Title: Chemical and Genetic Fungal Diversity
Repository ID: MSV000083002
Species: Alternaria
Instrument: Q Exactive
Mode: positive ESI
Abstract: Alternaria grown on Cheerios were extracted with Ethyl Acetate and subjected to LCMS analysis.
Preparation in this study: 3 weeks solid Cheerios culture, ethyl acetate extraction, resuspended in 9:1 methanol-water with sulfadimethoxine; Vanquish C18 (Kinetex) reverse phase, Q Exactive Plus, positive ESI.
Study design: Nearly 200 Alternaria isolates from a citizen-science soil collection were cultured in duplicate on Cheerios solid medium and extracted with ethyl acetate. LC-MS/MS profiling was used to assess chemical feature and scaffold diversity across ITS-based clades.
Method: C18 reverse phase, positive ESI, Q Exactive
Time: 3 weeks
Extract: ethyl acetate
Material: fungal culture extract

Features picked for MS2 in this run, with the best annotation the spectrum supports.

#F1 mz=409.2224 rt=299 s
[69.0700(14)[C5H9+] 81.0700(24)[C6H9+] 85.0285(100)[C4H5O2+] 86.0964(14) 93.0700(16)[C7H9+] 95.0492(18)[C6H7O+] 95.0856(25)[C7H11+] 105.0699(15)[C8H9+] 107.0856(27)[C8H11+] 109.1013(26)[C8H13+] 114.0551(15) 117.0546(25)[C5H9O3+] 119.0856(44)[C9H11+] 121.1013(17) 123.0442(18)[C7H7O2+] 133.1013(27)[C10H13+] 145.1012(25)[C11H13+] 147.1169(29)[C11H15+] 157.1015(14)[C12H13+] 159.1169(27)[C12H15+] 161.0964(14)[C11H13O+] 175.1482(18)[C13H19+] 184.0972(15) 185.1326(13)[C14H17+] 203.1433(25)[C14H19O+] 221.1535(39)[C14H21O2+] 229.1587(36)[C16H21O+] 267.1742(16)[C19H23O+] 285.1846(14)[C19H25O2+] 295.1698(23)[C20H23O2+] 313.1798(37)[C20H25O3+ (loss of C2H8O4)] 331.1898(20)[C20H27O4+ (loss of C2H6O3)] 345.2059(16)[C21H29O4+ (loss of CH2O2 + H2O)] 363.2166(13)[C21H31O5+ (loss of CH2O2)] 373.2027(13) 391.2589(13)]
Call: C22H33O7+ fits the precursor and fragments; [M+H]+ of C22H32O7. Structure not assigned.

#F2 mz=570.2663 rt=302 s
[190.0897(1) 253.0682(1) 340.1881(2)[C19H27NNaO3+] 396.2140(2)[C22H31NNaO4+] 417.1884(1) 438.2248(1) 468.2360(1) 480.2310(1) 490.2564(1) 506.2510(1)[C28H37NNaO6+ (loss of CH2O2 + H2O)] 508.2672(2)[C28H39NNaO6+ (loss of CH2O3)] 524.2624(10)[C28H39NNaO7+ (loss of CH2O2)] 525.2653(2) 529.1958(1) 529.2781(6) 530.2841(1) 534.2453(4) 538.2414(1) 542.2735(1) 551.2773(1) 552.2570(30)[C29H39NNaO8+ (loss of H2O)] 553.2599(6) 570.2664(100)[C29H41NNaO9+ (precursor)]]
Call: Likely formula C29H41NO9 ([M+Na]+, ion C29H41NNaO9+). (p = 0.93)

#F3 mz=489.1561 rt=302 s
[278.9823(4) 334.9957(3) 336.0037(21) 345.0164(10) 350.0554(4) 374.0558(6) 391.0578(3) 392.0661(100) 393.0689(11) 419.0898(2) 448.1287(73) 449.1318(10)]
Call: Not annotated.

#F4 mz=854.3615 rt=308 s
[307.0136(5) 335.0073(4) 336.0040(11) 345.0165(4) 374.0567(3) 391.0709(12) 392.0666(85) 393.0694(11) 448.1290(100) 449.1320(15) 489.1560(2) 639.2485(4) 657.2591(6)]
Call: Unknown.

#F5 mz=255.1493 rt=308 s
[134.0601(35)[C8H8NO+] 135.0634(1) 148.0757(26)[C9H10NO+] 149.0792(1) 196.0757(2)[C13H10NO+ (loss of C3H9N)] 223.1224(1) 239.1177(1) 240.1257(17)[C15H16N2O+•] 241.1288(1) 255.1492(100)[C16H19N2O+ (precursor)]]
Call: Ion formula C16H19N2O+; adduct and structure open. Class: Benzene and substituted derivatives. (p = 1.00)

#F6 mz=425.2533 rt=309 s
[81.0700(2) 95.0492(3) 107.0856(2) 109.1013(2) 123.0442(3) 137.0598(10)[C8H9O2+] 141.0547(5)[C7H9O3+] 149.1326(2) 151.0754(7)[C9H11O2+] 161.0598(2) 169.0497(3) 177.0912(13)[C11H13O2+] 179.0704(27)[C10H11O3+] 197.0810(100)[C10H13O4+] 198.0844(7) 205.0861(3) 215.0915(14)[C10H15O5+] 223.0965(7)[C12H15O4+] 329.2109(2)]
Call: Best ion formula, uncertain: C23H37O7+. Another ion of the same compound would help confirm this. (p = 0.81)

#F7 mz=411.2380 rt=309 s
[81.0700(13)[C6H9+] 85.0285(48)[C4H5O2+] 93.0700(9)[C7H9+] 95.0856(18)[C7H11+] 101.0598(13)[C5H9O2+] 105.0699(10)[C8H9+] 107.0856(18)[C8H11+] 109.1012(20)[C8H13+] 117.0547(14)[C5H9O3+] 119.0856(34)[C9H11+] 121.1012(13) 125.0962(10)[C8H13O+] 133.1013(22)[C10H13+] 145.1013(21)[C11H13+] 147.1169(24)[C11H15+] 157.1012(15)[C12H13+] 159.1169(16)[C12H15+] 175.1484(13)[C13H19+] 185.1328(10)[C14H17+] 187.1481(12)[C14H19+] 199.1482(9)[C15H19+] 201.1639(10)[C15H21+] 203.1432(21)[C14H19O+] 221.1537(100)[C14H21O2+] 222.1569(10) 229.1586(21)[C16H21O+] 279.1745(12)[C20H23O+] 297.1852(22)[C20H25O2+] 315.1954(18)[C20H27O3+ (loss of C2H8O4)] 325.1798(18)[C21H25O3+ (loss of CH10O4)] 329.2112(14)[C21H29O3+ (loss of CH6O4)] 343.1903(24)[C21H27O4+ (loss of CH8O3)] 347.2217(23)[C21H31O4+ (loss of CH2O2 + H2O)] 361.2006(14)[C21H29O5+ (loss of CH6O2)] 375.2168(21)[C22H31O5+ (loss of 2 H2O)] 393.2278(13)[C22H33O6+ (loss of H2O)]]
Call: Likely formula C22H34O7 ([M+H]+, ion C22H35O7+). (p = 0.83)

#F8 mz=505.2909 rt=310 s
[69.0700(1)[C5H9+] 81.0700(1)[C6H9+] 86.0965(3)[C5H12N+] 93.0700(1)[C7H9+] 95.0857(2)[C7H11+] 97.0649(1)[C6H9O+] 107.0855(1)[C8H11+] 119.0856(1)[C9H11+] 135.0805(2)[C9H11O+] 136.1122(1)[C9H14N+] 137.0963(2)[C9H13O+] 149.0960(1)[C10H13O+] 154.0499(2)[C7H8NO3+] 156.1021(4)[C8H14NO2+] 168.1020(5)[C9H14NO2+] 177.0911(1)[C11H13O2+] 180.1017(1)[C10H14NO2+] 198.1127(6)[C10H16NO3+] 262.1806(2)[C16H24NO2+] 264.1962(1)[C16H26NO2+] 272.1649(2)[C17H22NO2+] 290.1752(3)[C17H24NO3+] 292.1904(1)[C17H26NO3+] 332.1856(3)[C19H26NO4+] 350.1961(5)[C19H28NO5+] 374.1962(14)[C21H28NO5+] 375.1984(2) 392.2068(6)[C21H30NO6+] 435.2852(2)[C24H39N2O5+ (loss of C3H2O2)] 445.2697(14)[C25H37N2O5+ (loss of C2H4O2)] 446.2741(2) 463.2805(19)[C25H39N2O6+ (loss of C2H2O)] 464.2832(3) 487.2804(16)[C27H39N2O6+ (loss of H2O)] 488.2827(2) 505.2913(100)[C27H41N2O7+ (precursor)]]
Call: Likely formula C27H40N2O7 ([M+H]+, ion C27H41N2O7+). (p = 0.77)

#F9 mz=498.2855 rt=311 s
[81.0700(15)[C6H9+] 95.0492(13)[C6H7O+] 95.0856(21)[C7H11+] 107.0856(17)[C8H11+] 119.0857(12)[C9H11+] 123.0442(31)[C7H7O2+] 145.1012(28)[C11H13+] 147.1169(38)[C11H15+] 156.1021(43)[C8H14NO2+] 157.1012(16)[C12H13+] 159.1169(28)[C12H15+] 168.1020(21)[C9H14NO2+] 173.1325(14)[C13H17+] 182.1179(23)[C10H16NO2+] 185.0971(12)[C13H13O+] 185.1326(32)[C14H17+] 194.1177(15)[C11H16NO2+] 196.1338(15)[C11H18NO2+] 201.0912(18)[C13H13O2+] 203.1069(13)[C13H15O2+] 219.1015(27)[C13H15O3+] 221.1167(18)[C13H17O3+] 234.1491(26)[C14H20NO2+] 260.1646(45)[C16H22NO2+] 269.1538(12)[C18H21O2+] 278.1754(21)[C16H24NO3+] 287.1643(14)[C18H23O3+] 325.1795(16)[C21H25O3+] 338.2112(14)[C22H28NO2+] 340.2270(100)[C22H30NO2+] 341.2303(16) 352.2271(15)[C23H30NO2+] 358.2376(31)[C22H32NO3+] 462.2658(16)[C29H36NO4+ (loss of 2 H2O)] 480.2767(19) 498.2868(48)[C29H40NO6+ (precursor)]]
Call: Ion formula C29H40NO6+; adduct and structure open. (p = 0.98)

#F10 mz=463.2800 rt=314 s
[67.0545(3) 85.0648(2) 86.0964(17)[C5H12N+] 95.0855(4) 109.1012(3) 137.0961(2) 138.0912(2) 154.0862(4)[C8H12NO2+] 156.1019(5)[C8H14NO2+] 168.1020(8)[C9H14NO2+] 234.0990(3) 252.1104(11)[C12H16N2O4+•] 272.1644(3) 273.1601(4)[C16H21N2O2+] 274.1838(2) 286.1803(7)[C18H24NO2+] 290.1772(3) 291.1698(9)[C16H23N2O3+] 292.1936(5) 304.1911(8)[C18H26NO3+] 307.1641(2) 308.1725(8) 309.1808(13)[C16H25N2O4+] 314.1761(5)[C19H24NO3+] 332.1856(23)[C19H26NO4+] 333.1886(3) 399.2638(3) 407.0853(4) 409.2467(5) 417.2749(4) 427.2588(21)[C25H35N2O4+ (loss of 2 H2O)] 428.2622(4) 445.2196(8) 445.2700(100)[C25H37N2O5+ (loss of H2O)] 446.2733(17) 463.2805(79)[C25H39N2O6+ (precursor)]]
Call: Best ion formula, uncertain: C25H39N2O6+. (p = 0.76)

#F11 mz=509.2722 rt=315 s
[69.0700(1) 95.0856(1) 109.1011(1) 113.0208(1) 135.0419(1) 139.1117(1) 153.0910(1) 157.0108(3)[C4H6NaO5+] 162.0913(7) 173.1171(1)[C9H17O3+] 193.0842(2)[C9H14NaO3+] 197.0422(5)[C7H10NaO5+] 198.1126(15) 199.1151(1) 205.0472(1) 208.0969(12) 209.1007(2) 223.0577(7)[C9H12NaO5+] 255.0841(3)[C10H16NaO6+] 285.1826(8)[C17H26NaO2+] 325.2137(10)[C20H30NaO2+] 326.2157(1) 337.2145(1) 343.2252(1) 375.2502(3)[C21H36NaO4+] 379.2240(1) 397.2348(32) 398.2380(4) 415.2443(1) 429.2612(4)[C24H38NaO5+ (loss of CH4O4)] 447.2716(2)[C24H40NaO6+ (loss of CH2O3)] 459.2353(26) 460.2387(3) 491.2617(22)[C25H40NaO8+ (loss of H2O)] 492.2663(3) 509.2722(100)[C25H42NaO9+ (precursor)]]
Call: Likely formula C25H42O9 ([M+Na]+, ion C25H42NaO9+). (p = 0.97)

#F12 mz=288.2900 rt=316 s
[57.0702(9)[C4H9+] 67.0543(1) 69.0700(1) 70.0652(3) 71.0856(7)[C5H11+] 81.0699(2)[C6H9+] 83.0855(1) 85.1012(4)[C6H13+] 88.0757(10) 91.0540(1) 93.0700(2)[C7H9+] 95.0856(2)[C7H11+] 105.0700(2) 106.0863(28) 107.0846(1) 109.1012(1)[C8H13+] 119.0855(2) 121.1012(2) 131.0857(1) 133.1013(3) 145.1011(2) 147.1168(3) 149.0963(1) 159.1170(2) 161.0963(1) 161.1326(1) 173.1326(1) 175.1118(1) 183.1169(1) 215.1795(2) 229.1588(1) 239.1795(2) 253.1585(1) 257.1902(2) 271.1700(2) 288.2897(100)[C17H38NO2+ (precursor)]]
Call: Ion formula C17H38NO2+; adduct and structure open. (p = 1.00)

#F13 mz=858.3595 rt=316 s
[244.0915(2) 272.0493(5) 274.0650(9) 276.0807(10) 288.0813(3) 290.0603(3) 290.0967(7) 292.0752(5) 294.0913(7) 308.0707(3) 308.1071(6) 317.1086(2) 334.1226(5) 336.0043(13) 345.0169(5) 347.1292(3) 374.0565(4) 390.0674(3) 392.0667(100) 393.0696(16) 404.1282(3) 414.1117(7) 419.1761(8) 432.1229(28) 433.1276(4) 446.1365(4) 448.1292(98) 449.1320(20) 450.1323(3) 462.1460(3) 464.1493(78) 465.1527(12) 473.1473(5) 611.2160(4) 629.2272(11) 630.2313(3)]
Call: Unknown.

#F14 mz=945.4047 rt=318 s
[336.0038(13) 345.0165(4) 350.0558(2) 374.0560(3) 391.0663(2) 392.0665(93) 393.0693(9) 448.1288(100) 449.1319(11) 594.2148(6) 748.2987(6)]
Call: Not annotated.

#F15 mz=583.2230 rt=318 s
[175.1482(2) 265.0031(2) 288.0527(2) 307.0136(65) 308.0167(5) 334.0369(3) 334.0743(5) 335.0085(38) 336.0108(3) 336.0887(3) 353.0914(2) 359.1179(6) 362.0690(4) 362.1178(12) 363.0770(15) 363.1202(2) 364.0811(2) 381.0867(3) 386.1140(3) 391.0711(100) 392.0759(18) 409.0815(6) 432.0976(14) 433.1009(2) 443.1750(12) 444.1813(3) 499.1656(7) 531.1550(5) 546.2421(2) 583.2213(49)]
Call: Unknown.

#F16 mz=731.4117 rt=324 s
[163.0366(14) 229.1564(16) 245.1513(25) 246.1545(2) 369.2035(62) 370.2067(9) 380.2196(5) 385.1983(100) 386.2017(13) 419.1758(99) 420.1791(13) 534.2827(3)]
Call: Unassigned.

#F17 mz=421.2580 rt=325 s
[81.0700(35)[C6H9+] 93.0700(14)[C7H9+] 95.0492(58)[C6H7O+] 95.0856(28)[C7H11+] 105.0700(18)[C8H9+] 107.0856(34)[C8H11+] 109.1013(54)[C8H13+] 119.0856(42)[C9H11+] 121.1013(25) 123.0441(100)[C7H7O2+] 125.0598(17)[C7H9O2+] 133.1013(37)[C10H13+] 145.1013(17)[C11H13+] 147.1169(35)[C11H15+] 155.0704(46)[C8H11O3+] 157.1011(12)[C12H13+] 185.0963(12)[C13H13O+] 187.1483(18)[C14H19+] 189.1639(45)[C14H21+] 195.1172(12)[C15H15+] 203.1068(17)[C13H15O2+] 213.1274(15)[C15H17O+] 235.1322(17)[C14H19O3+] 249.1851(55)[C16H25O2+] 255.1381(16) 293.1901(26)[C21H25O+] 311.2006(27)[C21H27O2+] 325.2158(23)[C22H29O2+ (loss of C2H8O4)] 343.2267(48)[C22H31O3+ (loss of C2H6O3)] 353.2110(13)[C23H29O3+ (loss of CH8O3)] 371.2218(24)[C23H31O4+ (loss of CH6O2)] 375.2168(13)[C22H31O5+ (loss of C2H6O)] 385.2387(12)[C24H33O4+ (loss of 2 H2O)] 403.2493(64)[C24H35O5+ (loss of H2O)] 404.2528(12) 421.2617(42)[C24H37O6+ (precursor)]]
Call: Best ion formula, uncertain: C24H37O6+. (p = 0.63)

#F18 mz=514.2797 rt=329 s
[57.0702(22)[C4H9+] 86.0965(43)[C5H12N+] 87.0441(31)[C4H7O2+] 107.0855(21)[C8H11+] 119.0855(23)[C9H11+] 145.1013(92)[C11H13+] 154.0863(28)[C8H12NO2+] 156.1021(90)[C8H14NO2+] 157.1012(30)[C12H13+] 159.1170(32)[C12H15+] 161.0597(38)[C10H9O2+] 168.1020(47)[C9H14NO2+] 171.1165(22)[C13H15+] 171.1378(71)[C10H19O2+] 179.0704(37)[C10H11O3+] 182.1180(45)[C10H16NO2+] 183.1170(27)[C14H15+] 185.0962(26)[C13H13O+] 194.1181(28)[C11H16NO2+] 197.1326(20)[C15H17+] 206.1180(23)[C12H16NO2+] 210.1129(21)[C11H16NO3+] 212.1284(23)[C11H18NO3+] 225.1277(21)[C16H17O+] 234.1490(26)[C14H20NO2+] 260.1647(47)[C16H22NO2+] 274.1807(21)[C17H24NO2+] 285.1483(22)[C18H21O3+] 288.1231(38)[C16H18NO4+] 298.1801(90)[C19H24NO2+] 303.1590(64)[C18H23O4+] 338.2115(79)[C22H28NO2+] 460.2486(28)[C29H34NO4+ (loss of 3 H2O)] 478.2594(47)[C29H36NO5+ (loss of 2 H2O)] 496.2713(66)[C29H38NO6+ (loss of H2O)] 514.2811(100)[C29H40NO7+ (precursor)]]
Call: Ion formula C29H40NO7+; adduct and structure open. (p = 0.98)
